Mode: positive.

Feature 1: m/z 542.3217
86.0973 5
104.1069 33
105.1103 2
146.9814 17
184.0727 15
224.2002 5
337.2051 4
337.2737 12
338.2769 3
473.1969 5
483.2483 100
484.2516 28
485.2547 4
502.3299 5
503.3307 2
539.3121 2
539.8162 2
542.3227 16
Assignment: Likely formula C26H50NO7P ([M+Na]+, ion C26H50NNaO7P+). Likely class: Glycerophospholipids. Estimated probability 0.99. Eluted at 6.8 min.
Fragment ions: 86.0973: C5H12N+ | 104.1069: C5H14NO+ | 146.9814: C2H5NaO4P+ | 224.2002: C14H26NO+ | 337.2737: C21H37O3+ | 483.2483: C23H41NaO7P+ (loss of C3H9N) | 502.3299: C26H49NO6P+ (loss of HNaO)

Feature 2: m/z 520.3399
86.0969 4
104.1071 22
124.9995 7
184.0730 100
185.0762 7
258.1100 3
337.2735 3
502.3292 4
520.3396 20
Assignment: Lipid: LPC 18:2 (C26H50NO7P, [M+H]+). Double-bond position and branching are not determined. Eluted at 6.8 min.
Fragment ions: 86.0969: C5H12N+ | 104.1071: C5H14NO+ | 124.9995: C2H6O4P+ | 184.0730: C5H15NO4P+ | 502.3292: C26H49NO6P+ (loss of H2O) | 520.3396: C26H51NO7P+ precursor

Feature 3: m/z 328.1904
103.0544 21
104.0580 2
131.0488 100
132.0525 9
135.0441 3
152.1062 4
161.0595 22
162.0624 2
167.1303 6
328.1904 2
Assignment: The ion is C20H26NO3+. Likely class: Benzodioxoles. Estimated probability 1.00. Eluted at 6.8 min.
Fragment ions: 103.0544: C8H7+ | 131.0488: C9H7O+ | 152.1062: C9H14NO+ | 161.0595: C10H9O2+ | 328.1904: C20H26NO3+ precursor

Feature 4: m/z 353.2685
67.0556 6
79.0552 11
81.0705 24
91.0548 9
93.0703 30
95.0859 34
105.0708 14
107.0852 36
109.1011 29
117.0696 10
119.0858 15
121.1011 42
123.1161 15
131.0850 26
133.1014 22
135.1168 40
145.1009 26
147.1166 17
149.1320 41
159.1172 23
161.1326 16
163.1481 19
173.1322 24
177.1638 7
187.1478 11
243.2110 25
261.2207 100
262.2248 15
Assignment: The ion is C21H37O4+. Likely class: Fatty Acyls. Estimated probability 1.00. Eluted at 6.8 min.
Fragment ions: 81.0705: C6H9+ | 91.0548: C7H7+ | 93.0703: C7H9+ | 95.0859: C7H11+ | 107.0852: C8H11+ | 109.1011: C8H13+ | 117.0696: C9H9+ | 119.0858: C9H11+ | 121.1011: C9H13+ | 123.1161: C9H15+ | 131.0850: C10H11+ | 133.1014: C10H13+ | 135.1168: C10H15+ | 145.1009: C11H13+ | 147.1166: C11H15+ | 149.1320: C11H17+ | 159.1172: C12H15+ | 161.1326: C12H17+ | 163.1481: C12H19+ | 173.1322: C13H17+ | 177.1638: C13H21+ | 187.1478: C14H19+ | 243.2110: C18H27+ | 261.2207: C18H29O+ (loss of C3H8O3)

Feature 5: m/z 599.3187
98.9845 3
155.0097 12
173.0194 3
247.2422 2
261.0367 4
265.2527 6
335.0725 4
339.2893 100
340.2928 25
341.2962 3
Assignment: Likely formula C27H51O12P ([M+H]+, ion C27H52O12P+). Likely class: Glycerophospholipids. Estimated probability 0.99. Eluted at 6.9 min.
Fragment ions: 155.0097: C3H8O5P+ | 265.2527: C18H33O+ | 339.2893: C21H39O3+

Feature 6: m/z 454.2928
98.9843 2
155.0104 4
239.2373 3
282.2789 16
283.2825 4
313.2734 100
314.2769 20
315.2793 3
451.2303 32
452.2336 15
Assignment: Lipid: LPE 16:0 (C21H44NO7P, [M+H]+). Eluted at 7.0 min.
Fragment ions: 282.2789: C18H36NO+ | 313.2734: C19H37O3+

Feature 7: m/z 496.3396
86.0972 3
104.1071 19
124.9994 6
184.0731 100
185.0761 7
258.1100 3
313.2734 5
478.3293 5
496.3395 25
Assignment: Fragments are those of a lysophosphatidylcholine. Mass fits LPC 16:0, C24H50NO7P, as [M+H]+. Eluted at 7.0 min.
Fragment ions: 104.1071: C5H14NO+ | 124.9994: C2H6O4P+ | 184.0731: C5H15NO4P+ | 313.2734: C19H37O3+ | 478.3293: C24H49NO6P+ (loss of H2O) | 496.3395: C24H51NO7P+ precursor

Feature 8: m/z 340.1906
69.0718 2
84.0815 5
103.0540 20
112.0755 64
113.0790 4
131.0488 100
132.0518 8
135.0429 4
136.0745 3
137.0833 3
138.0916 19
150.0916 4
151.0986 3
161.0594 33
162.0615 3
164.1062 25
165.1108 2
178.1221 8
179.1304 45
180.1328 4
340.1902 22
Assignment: The ion is C21H26NO3+. Likely class: Benzodioxoles. Estimated probability 0.99. Eluted at 7.0 min.
Fragment ions: 84.0815: C5H10N+ | 103.0540: C8H7+ | 112.0755: C6H10NO+ | 131.0488: C9H7O+ | 138.0916: C8H12NO+ | 161.0594: C10H9O2+ | 164.1062: C10H14NO+ | 178.1221: C11H16NO+ | 179.1304: C11H17NO+• | 340.1902: C21H26NO3+ precursor

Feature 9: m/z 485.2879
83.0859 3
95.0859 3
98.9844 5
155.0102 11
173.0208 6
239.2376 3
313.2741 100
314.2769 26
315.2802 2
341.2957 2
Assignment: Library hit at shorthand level: LPG 16:0 | C22H45O9P | [M+H]+. Compound class: lysophosphatidylglycerol. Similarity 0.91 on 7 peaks. Eluted at 7.1 min.
Fragment ions: 155.0102: C3H8O5P+ | 173.0208: C3H10O6P+ | 239.2376: C16H31O+ | 313.2741: C19H37O3+

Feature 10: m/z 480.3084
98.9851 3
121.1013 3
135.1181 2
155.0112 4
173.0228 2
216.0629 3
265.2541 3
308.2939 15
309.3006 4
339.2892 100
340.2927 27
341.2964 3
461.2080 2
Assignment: Fragments are those of a lysophosphatidylethanolamine. Mass fits LPE 18:1, C23H46NO7P, as [M+H]+. Eluted at 7.1 min.
Fragment ions: 308.2939: C20H38NO+ | 339.2892: C21H39O3+

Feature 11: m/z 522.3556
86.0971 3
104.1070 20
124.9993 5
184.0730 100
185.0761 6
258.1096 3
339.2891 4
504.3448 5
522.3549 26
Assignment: Level 3: LPC 18:1 | C26H52NO7P | [M+H]+. Eluted at 7.1 min.
Fragment ions: 104.1070: C5H14NO+ | 124.9993: C2H6O4P+ | 184.0730: C5H15NO4P+ | 504.3448: C26H51NO6P+ (loss of H2O) | 522.3549: C26H53NO7P+ precursor

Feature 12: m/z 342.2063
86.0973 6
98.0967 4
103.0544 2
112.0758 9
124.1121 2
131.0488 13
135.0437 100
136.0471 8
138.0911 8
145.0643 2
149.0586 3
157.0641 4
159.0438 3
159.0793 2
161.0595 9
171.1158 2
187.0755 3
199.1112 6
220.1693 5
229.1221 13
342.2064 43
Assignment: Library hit: Pipernonaline; C21H27NO3; [M+H]+; O=C(C=CCCCCC=Cc1ccc2c(c1)OCO2)N1CCCCC1. (Organoheterocyclic compounds / Benzodioxoles). Eluted at 7.2 min.
Fragment ions: 86.0973: C5H12N+ from *N1CCCCC1 | 98.0967: C6H12N+ | 103.0544: C8H7+ | 112.0758: C6H10NO+ from *C(=O)N1CCCCC1 | 124.1121: C8H14N+ | 131.0488: C9H7O+ | 135.0437: C8H7O2+ | 138.0911: C8H12NO+ from *C=CC(=O)N1CCCCC1 | 145.0643: C10H9O+ | 149.0586: C9H9O2+ from *C=Cc1ccc2c(c1)OCO2 | 157.0641: C11H9O+ | 159.0438: C10H7O2+ | 159.0793: C11H11O+ | 161.0595: C10H9O2+ from *CC=Cc1ccc2c(c1)OCO2 | 171.1158: C13H15+ | 187.0755: C12H11O2+ | 199.1112: C14H15O+ | 220.1693: C14H22NO+ from *C=CCCCCC=CC(=O)N1CCCCC1 | 229.1221: C15H17O2+ from *C=CCCCCC=Cc1ccc2c(c1)OCO2 | 342.2064: C21H28NO3+ precursor

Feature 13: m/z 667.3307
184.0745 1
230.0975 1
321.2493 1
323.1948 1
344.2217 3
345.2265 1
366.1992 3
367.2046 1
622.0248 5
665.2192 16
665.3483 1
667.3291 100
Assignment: Unassigned. Eluted at 7.4 min.

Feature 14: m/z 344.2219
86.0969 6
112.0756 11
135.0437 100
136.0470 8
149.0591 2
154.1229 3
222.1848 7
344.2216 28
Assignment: Piperolein B, C21H29NO3, [M+H]+, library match (level 2). SMILES O=C(CCCCCCC=Cc1ccc2c(c1)OCO2)N1CCCCC1. Class: Organoheterocyclic compounds / Benzodioxoles. Eluted at 7.4 min.
Fragment ions: 86.0969: C5H12N+ from *N1CCCCC1 | 112.0756: C6H10NO+ from *C(=O)N1CCCCC1 | 135.0437: C8H7O2+ | 154.1229: C9H16NO+ from *CCCC(=O)N1CCCCC1 | 222.1848: C14H24NO+ from *C=CCCCCCCC(=O)N1CCCCC1 | 344.2216: C21H30NO3+ precursor

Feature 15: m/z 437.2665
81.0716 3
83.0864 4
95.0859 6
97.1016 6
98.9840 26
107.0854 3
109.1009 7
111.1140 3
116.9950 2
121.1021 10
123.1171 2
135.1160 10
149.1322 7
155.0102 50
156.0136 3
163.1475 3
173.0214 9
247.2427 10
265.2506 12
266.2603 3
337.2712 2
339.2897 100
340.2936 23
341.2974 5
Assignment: [M+H]+ of C21H41O7P. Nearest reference: LPA 18:1; the fit is partial. Class: lysophosphatidic acid. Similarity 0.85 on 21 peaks. Eluted at 7.6 min.
Fragment ions: 83.0864: C6H11+ | 95.0859: C7H11+ | 97.1016: C7H13+ | 98.9840: H4O4P+ | 107.0854: C8H11+ | 109.1009: C8H13+ | 123.1171: C9H15+ | 135.1160: C10H15+ | 149.1322: C11H17+ | 155.0102: C3H8O5P+ | 163.1475: C12H19+ | 173.0214: C3H10O6P+ | 247.2427: C18H31+ | 339.2897: C21H39O3+ (loss of H3PO4)

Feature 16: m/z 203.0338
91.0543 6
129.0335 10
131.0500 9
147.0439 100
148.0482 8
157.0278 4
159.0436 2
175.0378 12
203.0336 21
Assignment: The ion is C11H7O4+. Likely class: Coumarins and derivatives. Estimated probability 1.00. Eluted at 7.6 min.
Fragment ions: 129.0335: C9H5O+ (loss of C2H2O3) | 131.0500: C9H7O+ (loss of C2O3) | 147.0439: C9H7O2+ (loss of C2O2) | 175.0378: C10H7O3+ (loss of CO) | 203.0336: C11H7O4+ precursor

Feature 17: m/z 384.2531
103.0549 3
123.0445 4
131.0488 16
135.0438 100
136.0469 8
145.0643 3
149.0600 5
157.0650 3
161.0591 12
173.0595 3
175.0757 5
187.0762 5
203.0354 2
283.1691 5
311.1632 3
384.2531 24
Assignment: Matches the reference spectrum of guineensine. Formula C24H33NO3, ion [M+H]+, structure CC(C)CNC(=O)C=CC=CCCCCCCC=Cc1ccc2c(c1)OCO2. Branching and double-bond position are not determined by this spectrum. Belongs to Organoheterocyclic compounds / Benzodioxoles. Eluted at 8.0 min.
Fragment ions: 103.0549: C8H7+ | 123.0445: C7H7O2+ | 131.0488: C9H7O+ | 135.0438: C8H7O2+ | 145.0643: C10H9O+ | 149.0600: C9H9O2+ | 157.0650: C11H9O+ | 161.0591: C10H9O2+ | 173.0595: C11H9O2+ | 175.0757: C11H11O2+ | 283.1691: C19H23O2+ | 384.2531: C24H34NO3+ precursor

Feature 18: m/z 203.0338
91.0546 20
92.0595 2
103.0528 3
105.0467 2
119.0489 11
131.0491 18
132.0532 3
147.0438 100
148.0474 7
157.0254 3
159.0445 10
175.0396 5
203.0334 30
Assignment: Likely formula C11H6O4 ([M+H]+, ion C11H7O4+). Likely class: Coumarins and derivatives. Estimated probability 1.00. Eluted at 8.0 min.
Fragment ions: 119.0489: C8H7O+ (loss of C3O3) | 131.0491: C9H7O+ (loss of C2O3) | 147.0438: C9H7O2+ (loss of C2O2) | 159.0445: C10H7O2+ (loss of CO2) | 175.0396: C10H7O3+ (loss of CO) | 203.0334: C11H7O4+ precursor
Ranked candidates for C11H6O4 [M+H]+: Xanthotoxol, O=c1ccc2cc3ccoc3c(O)c2o1 (0.30) | Bergaptol, O=c1ccc2c(O)c3ccoc3cc2o1 (0.08) | not listed (0.62)

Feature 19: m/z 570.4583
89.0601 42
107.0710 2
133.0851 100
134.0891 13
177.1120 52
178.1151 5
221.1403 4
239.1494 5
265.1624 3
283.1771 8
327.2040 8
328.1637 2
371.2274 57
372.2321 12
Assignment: Likely formula C29H60O9 ([M+NH4]+, ion C29H64NO9+). Likely class: Organooxygen compounds. Estimated probability 0.94. Eluted at 8.1 min.
Fragment ions: 89.0601: C4H9O2+ | 133.0851: C6H13O3+ | 177.1120: C8H17O4+ | 239.1494: C10H23O6+ | 371.2274: C16H35O9+
Ranked candidates for C29H60O9 [M+NH4]+: CCCCCCCCCCCC(C)OCCOCCOCCOCCOCCOCCOCCOCCO (0.26) | CCCCCCCCCCCCCOCCOCCOCCOCCOCCOCCOCCOCCO (0.14) | CCCCCCCCCCC(CC)OCCOCCOCCOCCOCCOCCOCCOCCO (in silico) (0.04) | CCCCCCC(CCCCCC)OCCOCCOCCOCCOCCOCCOCCOCCO (in silico) (0.03) | not listed (0.53)

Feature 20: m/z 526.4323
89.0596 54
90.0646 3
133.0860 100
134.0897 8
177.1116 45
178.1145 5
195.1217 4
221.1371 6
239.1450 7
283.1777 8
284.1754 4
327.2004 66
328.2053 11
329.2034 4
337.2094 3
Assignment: Likely formula C27H56O8 ([M+NH4]+, ion C27H60NO8+). Likely class: Organooxygen compounds. Estimated probability 0.97. Eluted at 8.1 min.
Fragment ions: 195.1217: C8H19O5+ | 327.2004: C14H31O8+
Ranked candidates for C27H56O8 [M+NH4]+: CCCCCCCCCCCCCOCCOCCOCCOCCOCCOCCOCCO (0.19) | CCCCCCCCCCCC(C)OCCOCCOCCOCCOCCOCCOCCO (in silico) (0.10) | not listed (0.71)

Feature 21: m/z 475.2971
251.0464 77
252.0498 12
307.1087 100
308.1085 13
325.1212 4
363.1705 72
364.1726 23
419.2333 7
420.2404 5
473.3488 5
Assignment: Likely formula C28H43O4P ([M+H]+, ion C28H44O4P+). Likely class: Organic phosphoric acids and derivatives. Estimated probability 0.90. Eluted at 8.3 min.
Fragment ions: 251.0464: C12H12O4P+ | 307.1087: C16H20O4P+ | 363.1705: C20H28O4P+ | 419.2333: C24H36O4P+ (loss of C4H8)
Ranked candidates for C28H43O4P [M+H]+: bis(2,4-ditert-butylphenyl) hydrogen phosphate, CC(C)(C)c1ccc(OP(=O)(O)Oc2ccc(C(C)(C)C)cc2C(C)(C)C)c(C(C)(C)C)c1 (0.30) | bis(2,6-ditert-butylphenyl) hydrogen phosphate, CC(C)(C)c1cccc(C(C)(C)C)c1OP(=O)(O)Oc1c(C(C)(C)C)cccc1C(C)(C)C (0.07) | CC(C)(C)CC(C)(C)c1ccc(OP(=O)(O)Oc2ccc(C(C)(C)CC(C)(C)C)cc2)cc1 (0.04) | bis(3,5-ditert-butylphenyl) hydrogen phosphate, CC(C)(C)c1cc(OP(=O)(O)Oc2cc(C(C)(C)C)cc(C(C)(C)C)c2)cc(C(C)(C)C)c1 (0.03) | not listed (0.56)

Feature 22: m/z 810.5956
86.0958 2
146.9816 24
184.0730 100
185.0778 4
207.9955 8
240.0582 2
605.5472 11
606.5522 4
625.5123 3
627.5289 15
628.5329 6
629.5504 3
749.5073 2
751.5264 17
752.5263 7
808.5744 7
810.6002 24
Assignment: The ion is C44H86NNaO8P+. Likely class: Glycerophospholipids. Estimated probability 0.95. Eluted at 9.1 min.
Fragment ions: 146.9816: C2H5NaO4P+ | 605.5472: C37H74NaO4+ | 751.5264: C41H77NaO8P+ (loss of C3H9N) | 810.6002: C44H86NNaO8P+ precursor

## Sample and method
Source given for the study: food metagenome
Instrument: maXis
Food category: food_source_plant
Material: Salsa_NFS
Extract: ethanol-water (19:1)
Method: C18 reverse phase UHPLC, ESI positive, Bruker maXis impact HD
Setting: solid material, frozen
Study: GFOP - Food - Beverage - Data set 1
Keywords: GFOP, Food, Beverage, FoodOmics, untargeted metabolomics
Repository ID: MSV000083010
